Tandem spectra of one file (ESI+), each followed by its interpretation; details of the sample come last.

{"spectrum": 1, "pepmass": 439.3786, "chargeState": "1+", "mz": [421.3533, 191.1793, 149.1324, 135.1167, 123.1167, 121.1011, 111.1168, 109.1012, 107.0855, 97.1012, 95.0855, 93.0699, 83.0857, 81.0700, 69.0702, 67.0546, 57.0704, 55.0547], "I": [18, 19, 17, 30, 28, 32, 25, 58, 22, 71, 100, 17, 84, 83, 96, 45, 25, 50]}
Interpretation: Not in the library, but it fragments like MG 24:1 offset by -2.0157 = -H2. So [M+H]+ of C27H50O4. Suggests two fewer hydrogens (one more ring or double bond). The scaffold is a hypothesis. RT 6.7 min.
Peaks: 191.1793 = C14H23+; 149.1324 = C11H17+; 123.1167 = C9H15+; 111.1168 = C8H15+; 109.1012 = C8H13+; 107.0855 = C8H11+; 97.1012 = C7H13+; 95.0855 = C7H11+; 93.0699 = C7H9+; 83.0857 = C6H11+; 81.0700 = C6H9+; 69.0702 = C5H9+; 67.0546 = C5H7+; 57.0704 = C4H9+; 55.0547 = C4H7+

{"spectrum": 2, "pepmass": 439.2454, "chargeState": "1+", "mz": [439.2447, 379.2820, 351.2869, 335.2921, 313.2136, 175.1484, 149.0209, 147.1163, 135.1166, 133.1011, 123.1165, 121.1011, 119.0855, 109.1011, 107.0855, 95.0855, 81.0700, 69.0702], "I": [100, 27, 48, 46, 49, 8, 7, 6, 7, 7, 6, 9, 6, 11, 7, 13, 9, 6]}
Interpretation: Composition C25H36NaO5+; not identified further. Likely class: Prenol lipids. Another ion of the same compound would help confirm this. Estimated probability 0.93. RT 6.8 min.
Peaks: 439.2447 = precursor; 313.2136 = C19H30NaO2+; 175.1484 = C13H19+; 149.0209 = C6H6NaO3+; 147.1163 = C11H15+; 133.1011 = C10H13+; 123.1165 = C9H15+; 119.0855 = C9H11+; 109.1011 = C8H13+; 107.0855 = C8H11+; 95.0855 = C7H11+; 81.0700 = C6H9+; 69.0702 = C5H9+

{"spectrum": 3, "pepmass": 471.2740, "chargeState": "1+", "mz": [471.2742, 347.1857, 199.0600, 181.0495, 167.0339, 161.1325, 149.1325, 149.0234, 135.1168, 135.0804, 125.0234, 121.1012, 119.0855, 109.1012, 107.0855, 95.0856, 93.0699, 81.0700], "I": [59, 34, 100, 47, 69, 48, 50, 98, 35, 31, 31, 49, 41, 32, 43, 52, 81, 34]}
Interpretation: Tentative composition C28H39O6+. Estimated probability 0.70. RT 6.8 min.
Peaks: 471.2742 = precursor; 347.1857 = C20H27O5+; 199.0600 = C9H11O5+; 181.0495 = C9H9O4+; 167.0339 = C8H7O4+; 161.1325 = C12H17+; 149.1325 = C11H17+; 149.0234 = C8H5O3+; 135.0804 = C9H11O+; 125.0234 = C6H5O3+; 119.0855 = C9H11+; 109.1012 = C8H13+; 107.0855 = C8H11+; 95.0856 = C7H11+; 93.0699 = C7H9+; 81.0700 = C6H9+

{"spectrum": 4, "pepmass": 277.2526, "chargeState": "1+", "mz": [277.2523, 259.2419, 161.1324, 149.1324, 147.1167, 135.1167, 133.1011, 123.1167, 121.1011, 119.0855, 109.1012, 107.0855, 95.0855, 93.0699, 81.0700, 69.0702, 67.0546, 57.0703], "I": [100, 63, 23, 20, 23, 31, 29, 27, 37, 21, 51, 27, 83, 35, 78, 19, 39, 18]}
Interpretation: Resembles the [M+H-H2O]+ spectrum of FA 20:3 (m/z 289.2526); the precursor differs by -C. Ion formula C19H33O+. RT 6.7 min.
Peaks: 277.2523 = precursor; 259.2419 = C19H31+ (H2O lost); 161.1324 = C12H17+; 149.1324 = C11H17+; 147.1167 = C11H15+; 133.1011 = C10H13+; 123.1167 = C9H15+; 119.0855 = C9H11+; 109.1012 = C8H13+; 107.0855 = C8H11+; 95.0855 = C7H11+; 93.0699 = C7H9+; 81.0700 = C6H9+; 69.0702 = C5H9+; 67.0546 = C5H7+; 57.0703 = C4H9+

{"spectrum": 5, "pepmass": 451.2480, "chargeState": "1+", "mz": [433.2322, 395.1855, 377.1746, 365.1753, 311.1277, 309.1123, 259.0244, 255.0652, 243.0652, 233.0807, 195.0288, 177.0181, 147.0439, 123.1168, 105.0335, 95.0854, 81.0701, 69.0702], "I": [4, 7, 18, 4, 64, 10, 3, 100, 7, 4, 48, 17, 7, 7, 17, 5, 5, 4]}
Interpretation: Composition C28H35O5+; not identified further. Likely class: Benzene and substituted derivatives. Estimated probability 0.99. RT 6.7 min.
Peaks: 395.1855 = C24H27O5+ (C4H8 lost); 377.1746 = C24H25O4+ (C4H10O lost); 311.1277 = C19H19O4+; 309.1123 = C19H17O4+; 255.0652 = C15H11O4+; 243.0652 = C14H11O4+; 233.0807 = C13H13O4+; 195.0288 = C9H7O5+; 177.0181 = C9H5O4+; 147.0439 = C9H7O2+; 123.1168 = C9H15+; 105.0335 = C7H5O+; 95.0854 = C7H11+; 81.0701 = C6H9+; 69.0702 = C5H9+

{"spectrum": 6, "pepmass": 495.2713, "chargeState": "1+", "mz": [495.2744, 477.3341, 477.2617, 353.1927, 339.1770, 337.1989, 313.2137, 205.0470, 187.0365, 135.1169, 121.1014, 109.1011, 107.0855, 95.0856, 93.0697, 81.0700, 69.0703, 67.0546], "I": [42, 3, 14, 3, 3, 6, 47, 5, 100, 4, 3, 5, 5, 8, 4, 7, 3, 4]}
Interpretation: Likely formula C28H40O6 ([M+Na]+, ion C28H40NaO6+). Estimated probability 0.92. RT 6.7 min.
Peaks: 495.2744 = precursor; 477.2617 = C28H38NaO5+ (H2O lost); 337.1989 = C17H30NaO5+; 313.2137 = C19H30NaO2+; 205.0470 = C9H10NaO4+; 187.0365 = C9H8NaO3+; 109.1011 = C8H13+; 107.0855 = C8H11+; 95.0856 = C7H11+; 81.0700 = C6H9+

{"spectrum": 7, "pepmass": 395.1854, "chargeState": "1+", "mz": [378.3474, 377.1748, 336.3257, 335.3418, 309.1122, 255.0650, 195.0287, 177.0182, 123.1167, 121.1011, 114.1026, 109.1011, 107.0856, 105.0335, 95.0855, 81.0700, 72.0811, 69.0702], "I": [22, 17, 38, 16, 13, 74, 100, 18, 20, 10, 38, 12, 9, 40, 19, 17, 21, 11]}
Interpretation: Composition C24H27O5+; not identified further. Estimated probability 0.91. RT 6.7 min.
Peaks: 377.1748 = C24H25O4+ (H2O lost); 309.1122 = C19H17O4+ (C5H10O lost); 255.0650 = C15H11O4+; 195.0287 = C9H7O5+; 177.0182 = C9H5O4+; 123.1167 = C9H15+; 109.1011 = C8H13+; 107.0856 = C8H11+; 105.0335 = C7H5O+; 95.0855 = C7H11+; 81.0700 = C6H9+; 69.0702 = C5H9+

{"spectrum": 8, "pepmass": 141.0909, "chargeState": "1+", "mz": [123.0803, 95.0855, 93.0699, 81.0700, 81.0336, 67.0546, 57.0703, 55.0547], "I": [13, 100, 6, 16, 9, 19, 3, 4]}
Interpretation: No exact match. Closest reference: FA 9:2 ([M+H]+ 155.1067), shifted by -14.0157 (-CH2). So [M+H]+ of C8H12O2. Probably one CH2 fewer (demethylated form or lower homolog); the site is not known. The scaffold is a hypothesis. RT 6.8 min.
Peaks: 123.0803 = C8H11O+ (H2O lost); 95.0855 = C7H11+ (CH2O2 lost); 93.0699 = C7H9+ (CH4O2 lost); 81.0700 = C6H9+ (C2H4O2 lost); 81.0336 = C5H5O+ (C3H8O lost); 67.0546 = C5H7+ (C3H6O2 lost); 57.0703 = C4H9+ (C4H4O2 lost); 55.0547 = C4H7+ (C4H6O2 lost)

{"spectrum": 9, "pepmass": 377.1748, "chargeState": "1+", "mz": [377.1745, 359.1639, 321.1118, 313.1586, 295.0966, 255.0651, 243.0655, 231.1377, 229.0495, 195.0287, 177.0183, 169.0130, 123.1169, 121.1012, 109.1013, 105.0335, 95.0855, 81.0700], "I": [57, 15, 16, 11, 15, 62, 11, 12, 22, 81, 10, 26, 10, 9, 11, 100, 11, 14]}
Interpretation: Composition C24H25O4+; not identified further. Estimated probability 0.93. RT 6.8 min.
Peaks: 377.1745 = precursor; 359.1639 = C24H23O3+ (H2O lost); 321.1118 = C20H17O4+ (C4H8 lost); 313.1586 = C23H21O+ (CH2O2 + H2O lost); 295.0966 = C18H15O4+ (C6H10 lost); 255.0651 = C15H11O4+; 243.0655 = C14H11O4+; 231.1377 = C15H19O2+; 229.0495 = C13H9O4+; 177.0183 = C9H5O4+; 123.1169 = C9H15+; 109.1013 = C8H13+; 105.0335 = C7H5O+; 95.0855 = C7H11+; 81.0700 = C6H9+

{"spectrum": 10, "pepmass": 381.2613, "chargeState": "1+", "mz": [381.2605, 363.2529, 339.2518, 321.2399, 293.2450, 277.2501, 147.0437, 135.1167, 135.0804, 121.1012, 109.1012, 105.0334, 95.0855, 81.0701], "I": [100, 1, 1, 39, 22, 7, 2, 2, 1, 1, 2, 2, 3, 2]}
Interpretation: Likely formula C20H38O5 ([M+Na]+, ion C20H38NaO5+). Estimated probability 0.97. RT 6.8 min.
Peaks: 381.2605 = precursor; 321.2399 = C18H34NaO3+ (C2H4O2 lost); 293.2450 = C17H34NaO2+ (C3H4O3 lost); 277.2501 = C17H34NaO+; 109.1012 = C8H13+; 105.0334 = C7H5O+; 95.0855 = C7H11+; 81.0701 = C6H9+

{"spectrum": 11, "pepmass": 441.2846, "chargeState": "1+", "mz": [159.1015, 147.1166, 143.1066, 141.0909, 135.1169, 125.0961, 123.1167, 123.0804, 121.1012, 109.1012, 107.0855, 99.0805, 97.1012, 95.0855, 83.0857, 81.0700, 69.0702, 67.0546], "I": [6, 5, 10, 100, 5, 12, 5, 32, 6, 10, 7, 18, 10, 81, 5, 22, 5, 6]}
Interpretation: Tentative composition C24H41O7+. Estimated probability 0.86. RT 6.8 min.
Peaks: 159.1015 = C8H15O3+; 147.1166 = C11H15+; 143.1066 = C8H15O2+; 141.0909 = C8H13O2+; 125.0961 = C8H13O+; 123.1167 = C9H15+; 123.0804 = C8H11O+; 109.1012 = C8H13+; 107.0855 = C8H11+; 99.0805 = C6H11O+; 97.1012 = C7H13+; 95.0855 = C7H11+; 83.0857 = C6H11+; 81.0700 = C6H9+; 69.0702 = C5H9+; 67.0546 = C5H7+

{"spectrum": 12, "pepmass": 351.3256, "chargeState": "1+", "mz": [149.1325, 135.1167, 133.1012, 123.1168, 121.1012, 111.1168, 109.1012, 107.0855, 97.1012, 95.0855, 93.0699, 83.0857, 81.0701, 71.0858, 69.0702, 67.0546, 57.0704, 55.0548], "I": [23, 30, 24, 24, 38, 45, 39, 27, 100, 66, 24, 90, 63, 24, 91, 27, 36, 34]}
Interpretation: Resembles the [M+H]+ spectrum of FA 22:1 (m/z 339.3258); the precursor differs by +C. That gives C23H42O2 ([M+H]+). The link is tentative. RT 6.7 min.
Peaks: 149.1325 = C11H17+; 133.1012 = C10H13+; 123.1168 = C9H15+; 111.1168 = C8H15+; 109.1012 = C8H13+; 107.0855 = C8H11+; 97.1012 = C7H13+; 95.0855 = C7H11+; 93.0699 = C7H9+; 83.0857 = C6H11+; 81.0701 = C6H9+; 71.0858 = C5H11+; 69.0702 = C5H9+; 67.0546 = C5H7+; 57.0704 = C4H9+; 55.0548 = C4H7+

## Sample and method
Source given for the study: environmental samples
MS platform: Q Exactive
Method: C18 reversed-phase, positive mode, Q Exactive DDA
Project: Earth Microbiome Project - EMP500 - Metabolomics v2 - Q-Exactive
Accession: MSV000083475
